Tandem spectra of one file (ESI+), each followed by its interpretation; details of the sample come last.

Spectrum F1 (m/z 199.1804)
{"mzs": [74.096, 199.180, 100.076, 171.088, 129.102, 83.085, 153.102, 156.998, 72.044, 160.093], "intensities": [999, 839, 302, 215, 57, 43, 39, 36, 32, 28], "label": ["C4H12N+", "C11H23N2O+ (precursor)", "C5H10NO+ loss of C6H13N", "", "C6H13N2O+ loss of C5H10", "C6H11+", "", "", "", ""]}
Call: Ion C11H23N2O+, likely [M+H]+ of C11H22N2O; structure open. Class: Organic carbonic acids and derivatives. It comes off at 408 s.
Possible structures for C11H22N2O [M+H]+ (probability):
3-cyclohexyl-1,1-diethylurea, CCN(CC)C(=O)NC1CCCCC1 0.20
3-(cyclopentylmethyl)-1,1-diethylurea, CCN(CC)C(=O)NCC1CCCC1 0.04
other 0.76

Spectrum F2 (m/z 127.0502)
{"mzs": [127.050, 110.024, 109.040, 84.044, 56.050, 82.029, 54.034, 99.044, 81.045, 81.034], "intensities": [999, 219, 63, 63, 13, 12, 9, 8, 6, 5], "label": ["C5H7N2O2+ (precursor)", "C5H4NO2+ loss of NH3", "C5H5N2O+ loss of H2O", "C4H6NO+ loss of HNCO", "C3H6N+ loss of C2HNO2", "C4H4NO+ loss of CH3NO", "C3H4N+ loss of C2H3NO2", "", "C4H5N2+ loss of CH2O2", ""]}
Call: Level 2: Thymine | C5H6N2O2 | [M+H]+ | Cc1cnc(O)nc1O. Compound class: Organoheterocyclic compounds > Diazines. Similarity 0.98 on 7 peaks. It comes off at 399 s.

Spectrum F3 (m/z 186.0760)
{"mzs": [140.071, 186.076, 112.076, 126.055, 138.055, 144.065, 122.058], "intensities": [999, 205, 107, 26, 20, 14, 11], "label": ["C7H10NO2+ loss of CH2O2", "C8H12NO4+ (precursor)", "C6H10NO+ loss of C2H2O3", "", "", "", ""]}
Call: Ion formula C8H12NO4+; adduct and structure open. It comes off at 412 s.

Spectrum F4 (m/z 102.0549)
{"mzs": [60.045, 87.068, 97.008, 102.055, 84.089, 74.060, 85.028, 84.044, 58.065, 74.096], "intensities": [999, 535, 366, 264, 190, 158, 155, 144, 126, 124], "label": ["C2H6NO+ loss of C2H2O", "", "", "C4H8NO2+ (precursor)", "", "C3H8NO+ loss of CO", "C4H5O2+ loss of NH3", "C4H6NO+ loss of H2O", "C3H8N+ loss of CO2", ""]}
Call: Ion formula C4H8NO2+; adduct and structure open. It comes off at 402 s.

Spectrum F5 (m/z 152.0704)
{"mzs": [152.071, 110.060, 107.960, 134.060, 124.076, 108.045, 68.084, 60.071], "intensities": [999, 508, 66, 39, 34, 27, 20, 17], "label": ["C8H10NO2+ (precursor)", "C6H8NO+ loss of C2H2O", "", "C8H8NO+ loss of H2O", "C7H10NO+ loss of CO", "C6H6NO+ loss of C2H4O", "", ""]}
Call: Ion formula C8H10NO2+; adduct and structure open. It comes off at 407 s.

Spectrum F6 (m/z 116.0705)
{"mzs": [70.065, 116.070, 72.937, 90.948, 56.943, 113.964, 74.938, 88.076, 98.060, 92.948], "intensities": [999, 376, 340, 152, 146, 126, 80, 70, 60, 48], "label": ["C4H8N+ loss of CH2O2", "C5H10NO2+ (precursor)", "", "", "", "", "", "C4H10NO+ loss of CO", "C5H8NO+ loss of H2O", ""]}
Call: Ion formula C5H10NO2+; adduct and structure open. Class: Carboxylic acids and derivatives. May be an in-source fragment. It comes off at 410 s.

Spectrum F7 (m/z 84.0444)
{"mzs": [84.044, 56.050, 57.070, 80.089], "intensities": [999, 251, 66, 41], "label": ["C4H6NO+ (precursor)", "C3H6N+ loss of CO", "", ""]}
Call: Ion formula C4H6NO+; adduct and structure open. May be an in-source fragment. It comes off at 416 s.

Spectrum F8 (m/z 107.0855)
{"mzs": [107.085, 91.054, 79.054, 105.070, 97.008, 65.039, 95.049, 88.952, 53.039, 67.055], "intensities": [999, 698, 350, 321, 241, 84, 40, 36, 35, 32], "label": ["C8H11+ (precursor)", "C7H7+ loss of CH4", "C6H7+ loss of C2H4", "", "", "C5H5+ loss of C3H6", "", "", "C4H5+ loss of C4H6", "C5H7+ loss of C3H4"]}
Call: Ion formula C8H11+; adduct and structure open. It comes off at 405 s.
Possible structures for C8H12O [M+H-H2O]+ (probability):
2,5-dimethylcyclohexa-2,4-dien-1-ol, CC1=CC=C(C)C(O)C1 0.07
1,5-dimethylcyclohexa-2,4-dien-1-ol, CC1=CC=CC(C)(O)C1 0.06
1,4-dimethylcyclohexa-2,4-dien-1-ol, CC1=CCC(C)(O)C=C1 0.05
other 0.82

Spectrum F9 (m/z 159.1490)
{"mzs": [142.123, 72.081, 159.149, 131.118, 55.935, 128.951, 146.961, 135.946, 153.956, 100.076], "intensities": [999, 410, 353, 257, 233, 218, 170, 139, 92, 77], "label": ["C8H16NO+ loss of NH3", "C4H10N+ loss of C4H9NO", "C8H19N2O+ (precursor)", "C6H15N2O+ loss of C2H4", "", "", "", "", "", "C5H10NO+ loss of C3H9N"]}
Call: Ion C8H19N2O+, likely [M+H]+ of C8H18N2O; structure open. It comes off at 410 s.
Possible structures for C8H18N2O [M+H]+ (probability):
putrescine-C4:0, CCCC(=O)NCCCCN 0.30
other 0.70

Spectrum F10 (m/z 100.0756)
{"mzs": [100.076, 56.050, 72.044, 55.054, 72.081, 58.065, 57.935, 83.086, 82.065, 55.018], "intensities": [999, 100, 81, 78, 71, 56, 49, 46, 39, 38], "label": ["C5H10NO+ (precursor)", "C3H6N+ loss of C2H4O", "C3H6NO+ loss of C2H4", "C4H7+ loss of CH3NO", "C4H10N+ loss of CO", "C3H8N+ loss of C2H2O", "", "", "C5H8N+ loss of H2O", "C3H3O+ loss of C2H7N"]}
Call: Ion formula C5H10NO+; adduct and structure open. It comes off at 410 s.

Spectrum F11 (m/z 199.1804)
{"mzs": [74.096, 199.181, 100.076, 171.088, 129.102, 156.997, 162.122, 72.036, 107.928, 126.902], "intensities": [999, 830, 348, 237, 220, 43, 29, 28, 27, 27], "label": ["C4H12N+", "C11H23N2O+ (precursor)", "C5H10NO+ loss of C6H13N", "", "C6H13N2O+ loss of C5H10", "", "", "", "", ""]}
Call: Ion C11H23N2O+, likely [M+H]+ of C11H22N2O; structure open. Class: Organic carbonic acids and derivatives. It comes off at 400 s.
Possible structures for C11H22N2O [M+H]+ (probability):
3-cyclohexyl-1,1-diethylurea, CCN(CC)C(=O)NC1CCCCC1 0.20
3-(cyclopentylmethyl)-1,1-diethylurea, CCN(CC)C(=O)NCC1CCCC1 0.04
other 0.76

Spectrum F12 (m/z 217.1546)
{"mzs": [129.102, 217.155, 84.081, 147.113, 130.086, 154.123, 200.128, 199.144, 181.134, 71.049], "intensities": [999, 659, 435, 382, 256, 129, 84, 71, 70, 67], "label": ["C6H13N2O+ loss of C4H8O2", "C10H21N2O3+ (precursor)", "C5H10N+", "C6H15N2O2+ loss of C4H6O", "C6H12NO2+ loss of C4H9NO", "C9H16NO+ loss of CH5NO2", "C10H18NO3+ loss of NH3", "C10H19N2O2+ loss of H2O", "C10H17N2O+ loss of 2 H2O", "C4H7O+"]}
Call: Lys-C4:0, C10H20N2O3, [M+H]+, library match (level 2). SMILES CCCC(=O)NC(CCCCN)C(=O)O Alternative with the same formula: C4:0 N-Acyl Lysine (CCCC(=O)NCCCCC(N)C(=O)O). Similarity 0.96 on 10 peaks. It comes off at 409 s.

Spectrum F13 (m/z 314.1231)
{"mzs": [296.113, 250.107, 278.102, 165.055, 314.124, 136.075, 268.118, 131.058, 154.050, 182.081], "intensities": [999, 675, 372, 138, 124, 108, 97, 92, 65, 62], "label": ["C14H18NO6+ loss of H2O", "C13H16NO4+ loss of CH2O2 + H2O", "C14H16NO5+ loss of 2 H2O", "C9H9O3+", "C14H20NO7+ (precursor)", "C8H10NO+", "C13H18NO5+ loss of CH2O2", "", "C7H8NO3+", "C9H12NO3+"]}
Call: Ion C14H20NO7+, likely [M+H]+ of C14H19NO7; structure open. Class: Carboxylic acids and derivatives. It comes off at 406 s.
Possible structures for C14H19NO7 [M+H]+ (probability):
O=C(O)C(Cc1ccc(O)cc1)NCC1(O)OCC(O)C1O (in silico) 0.10
O=C(O)C(Cc1ccc(O)cc1)NCC(=O)C(O)C(O)CO (in silico) 0.07
other 0.83

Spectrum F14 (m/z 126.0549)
{"mzs": [126.055, 84.044, 80.049, 84.960, 98.060, 107.950, 102.970, 108.045, 89.940, 102.948], "intensities": [999, 744, 739, 524, 235, 211, 139, 130, 118, 105], "label": ["C6H8NO2+ (precursor)", "C4H6NO+ loss of C2H2O", "C5H6N+ loss of CH2O2", "", "C5H8NO+ loss of CO", "", "", "C6H6NO+ loss of H2O", "", ""]}
Call: Ion formula C6H8NO2+; adduct and structure open. May be an in-source fragment. It comes off at 404 s.

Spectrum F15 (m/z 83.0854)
{"mzs": [55.055, 83.086, 53.039, 71.053], "intensities": [999, 70, 58, 30], "label": ["C4H7+ loss of C2H4", "C6H11+ (precursor)", "C4H5+ loss of C2H6", ""]}
Call: Ion formula C6H11+; adduct and structure open. It comes off at 408 s.

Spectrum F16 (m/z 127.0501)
{"mzs": [127.050, 110.024, 84.044, 109.040, 56.050, 109.029, 82.029, 99.044, 81.033, 54.034], "intensities": [999, 221, 66, 59, 15, 14, 13, 11, 10, 10], "label": ["C5H7N2O2+ (precursor)", "C5H4NO2+ loss of NH3", "C4H6NO+ loss of HNCO", "C5H5N2O+ loss of H2O", "C3H6N+ loss of C2HNO2", "", "C4H4NO+ loss of CH3NO", "", "", "C3H4N+ loss of C2H3NO2"]}
Call: [M+H]+ of Thymine (C5H6N2O2); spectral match. Cc1cnc(O)nc1O. Belongs to Organoheterocyclic compounds / Diazines. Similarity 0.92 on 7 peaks. It comes off at 412 s.

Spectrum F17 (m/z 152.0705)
{"mzs": [152.070, 110.060, 107.960, 124.076, 59.073, 134.060, 72.947], "intensities": [999, 580, 93, 43, 39, 36, 18], "label": ["C8H10NO2+ (precursor)", "C6H8NO+ loss of C2H2O", "", "C7H10NO+ loss of CO", "", "C8H8NO+ loss of H2O", ""]}
Call: Ion formula C8H10NO2+; adduct and structure open. It comes off at 401 s.

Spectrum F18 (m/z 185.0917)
{"mzs": [185.092, 149.071, 70.065, 167.081, 157.097, 139.087, 60.045, 155.081, 126.091, 114.091], "intensities": [999, 371, 342, 338, 144, 87, 78, 76, 58, 46], "label": ["C8H13N2O3+ (precursor)", "C8H9N2O+ loss of 2 H2O", "C4H8N+", "C8H11N2O2+ loss of H2O", "C7H13N2O2+ loss of CO", "C7H11N2O+ loss of CH2O2", "C2H6NO+", "C7H11N2O2+ loss of CH2O", "C7H12NO+ loss of CHNO2", "C6H12NO+ loss of C2HNO2"]}
Call: Ion C8H13N2O3+, likely [M+H]+ of C8H12N2O3; structure open. It comes off at 414 s.
Possible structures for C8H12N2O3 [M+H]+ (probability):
O=C1NC(CO)C(=O)N2CCCC12 0.32
3-[3-(hydroxymethyl)pyrazin-2-yl]propane-1,2-diol, OCc1nccnc1CC(O)CO 0.03
other 0.65

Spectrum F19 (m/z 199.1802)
{"mzs": [74.096, 199.181, 100.076, 171.088, 156.997, 90.057], "intensities": [999, 797, 272, 180, 43, 28], "label": ["C4H12N+", "C11H23N2O+ (precursor)", "C5H10NO+ loss of C6H13N", "", "", ""]}
Call: Ion C11H23N2O+, likely [M+H]+ of C11H22N2O; structure open. Class: Organic carbonic acids and derivatives. It comes off at 415 s.
Possible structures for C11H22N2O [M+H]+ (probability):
3-cyclohexyl-1,1-diethylurea, CCN(CC)C(=O)NC1CCCCC1 0.20
3-(cyclopentylmethyl)-1,1-diethylurea, CCN(CC)C(=O)NCC1CCCC1 0.04
other 0.76

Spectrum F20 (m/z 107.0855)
{"mzs": [107.085, 91.054, 79.054, 105.070, 97.008, 65.039, 88.953, 95.049, 53.039], "intensities": [999, 655, 404, 358, 304, 73, 68, 55, 36], "label": ["C8H11+ (precursor)", "C7H7+ loss of CH4", "C6H7+ loss of C2H4", "", "", "C5H5+ loss of C3H6", "", "", "C4H5+ loss of C4H6"]}
Call: Ion formula C8H11+; adduct and structure open. It comes off at 412 s.

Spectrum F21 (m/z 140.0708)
{"mzs": [112.076, 140.070, 116.965, 116.973, 94.065, 111.968, 74.096, 70.942, 88.952, 129.979], "intensities": [999, 720, 158, 152, 147, 137, 131, 70, 65, 63], "label": ["C6H10NO+ loss of CO", "C7H10NO2+ (precursor)", "", "", "C6H8N+ loss of CH2O2", "", "", "", "", ""]}
Call: Ion formula C7H10NO2+; adduct and structure open. It comes off at 400 s.

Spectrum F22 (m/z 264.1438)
{"mzs": [246.133, 200.128, 228.123, 218.139, 86.096, 186.058, 182.118, 264.145, 132.102, 131.058], "intensities": [999, 793, 634, 338, 140, 104, 99, 73, 64, 53], "label": ["C11H20NO5+ loss of H2O", "C10H18NO3+ loss of CH2O2 + H2O", "C11H18NO4+ loss of 2 H2O", "C10H20NO4+ loss of CH2O2", "C5H12N+", "", "C10H16NO2+ loss of CH6O4", "C11H22NO6+ (precursor)", "C6H14NO2+", ""]}
Call: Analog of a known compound (CC(C)CC(NC(C=O)C(O)C(O)C(O)CO)C(=O)O); mass difference -30.0106, -CH2O. That gives C11H21NO6 ([M+H]+). The formula is firmer than the structure. It comes off at 411 s.

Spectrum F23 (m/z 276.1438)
{"mzs": [276.144, 258.133, 230.139, 138.055, 132.102, 126.055, 86.096, 168.065, 144.065, 88.039], "intensities": [999, 989, 866, 864, 374, 341, 308, 218, 210, 184], "label": ["C12H22NO6+ (precursor)", "C12H20NO5+ loss of H2O", "C11H20NO4+ loss of CH2O2", "C7H8NO2+", "C6H14NO2+", "C6H8NO2+", "C5H12N+", "", "C6H10NO3+", "C3H6NO2+"]}
Call: Ion formula C12H22NO6+; adduct and structure open. Class: Carboxylic acids and derivatives. It comes off at 413 s.
Possible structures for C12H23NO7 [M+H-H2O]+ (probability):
CC(C)CC(NC(C=O)C(O)C(O)C(O)CO)C(=O)O 0.12
CC(C)CC(NCC(=O)C(O)C(O)C(O)CO)C(=O)O 0.06
other 0.82

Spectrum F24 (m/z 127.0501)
{"mzs": [127.050, 110.024, 84.044, 109.040, 56.050, 82.029, 54.034, 71.049, 99.044, 109.029], "intensities": [999, 215, 68, 55, 14, 13, 8, 8, 8, 7], "label": ["C5H7N2O2+ (precursor)", "C5H4NO2+ loss of NH3", "C4H6NO+ loss of HNCO", "C5H5N2O+ loss of H2O", "C3H6N+ loss of C2HNO2", "C4H4NO+ loss of CH3NO", "C3H4N+ loss of C2H3NO2", "", "", ""]}
Call: C5H6N2O2, seen as [M+H]+. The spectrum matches Thymine, Cc1cnc(O)nc1O (MSI level 2). Compound class: Diazines. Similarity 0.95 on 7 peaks. It comes off at 406 s.

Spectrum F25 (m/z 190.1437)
{"mzs": [190.144, 172.133, 154.123, 101.060, 72.081, 90.091, 55.055, 144.102, 100.076, 172.096], "intensities": [999, 163, 109, 97, 72, 49, 38, 36, 25, 24], "label": ["C9H20NO3+ (precursor)", "C9H18NO2+ loss of H2O", "C9H16NO+ loss of 2 H2O", "C5H9O2+ loss of C4H11NO", "C4H10N+", "C4H12NO+", "C4H7+", "C7H14NO2+ loss of C2H6O", "C5H10NO+ loss of C4H10O2", ""]}
Call: Ion C9H20NO3+, likely [M+H]+ of C9H19NO3; structure open. It comes off at 416 s.
Possible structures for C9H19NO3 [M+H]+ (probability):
CC(O)C(C)NCCCCC(=O)O (in silico) 0.08
5-(4-hydroxybutylamino)pentanoic acid, O=C(O)CCCCNCCCCO 0.07
other 0.85

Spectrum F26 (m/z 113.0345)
{"mzs": [113.034, 70.029, 96.008, 95.013, 67.054, 95.024, 69.045, 72.937, 95.049, 69.033], "intensities": [999, 274, 161, 21, 20, 20, 15, 14, 14, 12], "label": ["C4H5N2O2+ (precursor)", "C3H4NO+ loss of HNCO", "C4H2NO2+ loss of NH3", "", "", "C4H3N2O+ loss of H2O", "C3H5N2+ loss of CO2", "", "", ""]}
Call: [M+H]+ of Uracil (C4H4N2O2); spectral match. O=c1cc[nH]c(=O)[nH]1. Class: Organoheterocyclic compounds / Diazines. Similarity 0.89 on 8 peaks. It comes off at 416 s.

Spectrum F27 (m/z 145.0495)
{"mzs": [99.044, 145.050, 71.049, 127.039, 116.966, 121.966, 84.959, 81.034, 85.029, 91.057], "intensities": [999, 283, 272, 272, 214, 102, 79, 77, 71, 48], "label": ["C5H7O2+ loss of CH2O2", "C6H9O4+ (precursor)", "C4H7O+ loss of C2H2O3", "C6H7O3+ loss of H2O", "", "", "", "C5H5O+ loss of CH2O2 + H2O", "C4H5O2+ loss of C2H4O2", ""]}
Call: Ion formula C6H9O4+; adduct and structure open. It comes off at 411 s.

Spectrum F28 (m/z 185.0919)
{"mzs": [185.092, 167.082, 70.065, 149.071, 157.097, 137.071, 139.086, 121.076, 114.091, 168.094], "intensities": [999, 418, 193, 115, 112, 89, 83, 80, 72, 68], "label": ["C8H13N2O3+ (precursor)", "C8H11N2O2+ loss of H2O", "C4H8N+", "C8H9N2O+ loss of 2 H2O", "C7H13N2O2+ loss of CO", "C7H9N2O+ loss of CH4O2", "C7H11N2O+ loss of CH2O2", "C7H9N2+ loss of CH2O2 + H2O", "C6H12NO+ loss of C2HNO2", ""]}
Call: Ion C8H13N2O3+, likely [M+H]+ of C8H12N2O3; structure open. It comes off at 400 s.
Possible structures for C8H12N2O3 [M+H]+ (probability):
O=C1NC(CO)C(=O)N2CCCC12 0.32
3-[3-(hydroxymethyl)pyrazin-2-yl]propane-1,2-diol, OCc1nccnc1CC(O)CO 0.03
other 0.65

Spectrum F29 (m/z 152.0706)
{"mzs": [152.071, 110.060, 107.960, 134.060, 107.049, 135.055, 59.073, 93.942, 133.928], "intensities": [999, 525, 50, 35, 33, 28, 26, 21, 20], "label": ["C8H10NO2+ (precursor)", "C6H8NO+ loss of C2H2O", "", "C8H8NO+ loss of H2O", "C7H7O+ loss of CH3NO", "", "", "", ""]}
Call: Ion formula C8H10NO2+; adduct and structure open. It comes off at 414 s.

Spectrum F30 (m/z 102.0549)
{"mzs": [60.045, 87.068, 102.055, 97.008, 85.029, 74.060, 84.089, 84.044, 56.050, 74.096], "intensities": [999, 561, 281, 275, 254, 175, 164, 122, 118, 116], "label": ["C2H6NO+ loss of C2H2O", "", "C4H8NO2+ (precursor)", "", "C4H5O2+ loss of NH3", "C3H8NO+ loss of CO", "", "C4H6NO+ loss of H2O", "C3H6N+ loss of CH2O2", ""]}
Call: Ion formula C4H8NO2+; adduct and structure open. It comes off at 409 s.

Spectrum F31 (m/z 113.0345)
{"mzs": [113.034, 70.029, 96.008, 67.054, 95.024, 85.028, 95.049, 71.929, 71.940, 69.034], "intensities": [999, 286, 163, 31, 26, 24, 20, 19, 18, 18], "label": ["C4H5N2O2+ (precursor)", "C3H4NO+ loss of HNCO", "C4H2NO2+ loss of NH3", "", "C4H3N2O+ loss of H2O", "", "", "", "", ""]}
Call: C4H4N2O2, seen as [M+H]+. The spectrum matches Uracil, c1cc(=O)[nH]c(=O)[nH]1 (MSI level 2). Class: Diazines. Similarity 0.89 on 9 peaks. It comes off at 403 s.

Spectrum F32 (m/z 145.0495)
{"mzs": [99.044, 145.050, 71.049, 127.039, 116.966, 81.033, 121.966, 84.960, 85.028, 91.057], "intensities": [999, 291, 289, 276, 160, 95, 93, 85, 79, 43], "label": ["C5H7O2+ loss of CH2O2", "C6H9O4+ (precursor)", "C4H7O+ loss of C2H2O3", "C6H7O3+ loss of H2O", "", "C5H5O+ loss of CH2O2 + H2O", "", "", "C4H5O2+ loss of C2H4O2", ""]}
Call: Ion formula C6H9O4+; adduct and structure open. It comes off at 404 s.

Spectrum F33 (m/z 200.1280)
{"mzs": [200.128, 154.123, 84.081, 98.096, 154.086, 74.096, 156.065, 86.096, 128.107, 100.075], "intensities": [999, 170, 150, 126, 85, 75, 69, 54, 46, 44], "label": ["C10H18NO3+ (precursor)", "C9H16NO+ loss of CH2O2", "C5H10N+", "C6H12N+", "C8H12NO2+ loss of C2H6O", "C4H12N+", "C7H10NO3+ loss of C3H8", "C5H12N+", "C7H14NO+ loss of C3H4O2", "C5H10NO+"]}
Call: Ion formula C10H18NO3+; adduct and structure open. It comes off at 410 s.

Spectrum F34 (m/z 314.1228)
{"mzs": [296.113, 250.107, 278.102, 165.054, 268.118, 314.124, 136.076, 114.055, 182.081, 132.065], "intensities": [999, 503, 407, 235, 137, 114, 105, 89, 73, 60], "label": ["C14H18NO6+ loss of H2O", "C13H16NO4+ loss of CH2O2 + H2O", "C14H16NO5+ loss of 2 H2O", "C9H9O3+", "C13H18NO5+ loss of CH2O2", "C14H20NO7+ (precursor)", "C8H10NO+", "C5H8NO2+", "C9H12NO3+", "C5H10NO3+"]}
Call: Ion C14H20NO7+, likely [M+H]+ of C14H19NO7; structure open. Class: Carboxylic acids and derivatives. It comes off at 413 s.
Possible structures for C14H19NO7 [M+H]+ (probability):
O=C(O)C(Cc1ccc(O)cc1)NCC1(O)OCC(O)C1O (in silico) 0.13
O=C(O)C(Cc1ccc(O)cc1)NCC(=O)C(O)C(O)CO (in silico) 0.06
other 0.81

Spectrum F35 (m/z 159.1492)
{"mzs": [142.123, 131.118, 72.081, 128.951, 159.149, 55.935, 146.961, 153.956, 135.945, 116.966], "intensities": [999, 448, 433, 355, 305, 279, 261, 160, 135, 105], "label": ["C8H16NO+ loss of NH3", "C6H15N2O+ loss of C2H4", "C4H10N+ loss of C4H9NO", "", "C8H19N2O+ (precursor)", "", "", "", "", ""]}
Call: Ion C8H19N2O+, likely [M+H]+ of C8H18N2O; structure open. It comes off at 403 s.
Possible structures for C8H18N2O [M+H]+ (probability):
putrescine-C4:0, CCCC(=O)NCCCCN 0.30
other 0.70

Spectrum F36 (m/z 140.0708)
{"mzs": [112.076, 140.070, 74.096, 111.968, 94.065, 116.965, 116.973, 68.050, 129.979, 88.952], "intensities": [999, 584, 107, 107, 98, 94, 92, 60, 53, 43], "label": ["C6H10NO+ loss of CO", "C7H10NO2+ (precursor)", "", "", "C6H8N+ loss of CH2O2", "", "", "C4H6N+ loss of C3H4O2", "", ""]}
Call: Ion formula C7H10NO2+; adduct and structure open. It comes off at 413 s.

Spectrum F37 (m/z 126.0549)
{"mzs": [126.055, 84.044, 80.050, 84.960, 98.060, 108.044, 102.970, 102.948, 70.065, 89.940], "intensities": [999, 805, 700, 513, 207, 196, 132, 124, 96, 84], "label": ["C6H8NO2+ (precursor)", "C4H6NO+ loss of C2H2O", "C5H6N+ loss of CH2O2", "", "C5H8NO+ loss of CO", "C6H6NO+ loss of H2O", "", "", "C4H8N+ loss of C2O2", ""]}
Call: Ion formula C6H8NO2+; adduct and structure open. It comes off at 412 s.

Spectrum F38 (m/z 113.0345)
{"mzs": [113.034, 70.029, 96.008, 95.024, 95.013, 67.054, 85.028, 71.940, 69.034, 69.045], "intensities": [999, 296, 165, 22, 20, 19, 18, 18, 17, 16], "label": ["C4H5N2O2+ (precursor)", "C3H4NO+ loss of HNCO", "C4H2NO2+ loss of NH3", "C4H3N2O+ loss of H2O", "", "", "", "", "", "C3H5N2+ loss of CO2"]}
Call: Putatively Uracil (C4H4N2O2, [M+H]+): O=c1cc[nH]c(=O)[nH]1. Compound class: Organoheterocyclic compounds > Diazines. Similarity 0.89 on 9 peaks. It comes off at 409 s.

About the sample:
Sample origin: Homo sapiens
Preparation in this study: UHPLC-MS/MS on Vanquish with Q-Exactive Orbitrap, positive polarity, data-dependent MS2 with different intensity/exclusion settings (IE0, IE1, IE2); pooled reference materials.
Treatment: vegan diet
Extract: lyophilized
Material: stool
Method: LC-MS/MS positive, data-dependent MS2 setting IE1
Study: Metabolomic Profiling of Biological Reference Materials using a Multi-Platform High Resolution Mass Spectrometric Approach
Keywords: Metabolomics, Biofluid
Accession: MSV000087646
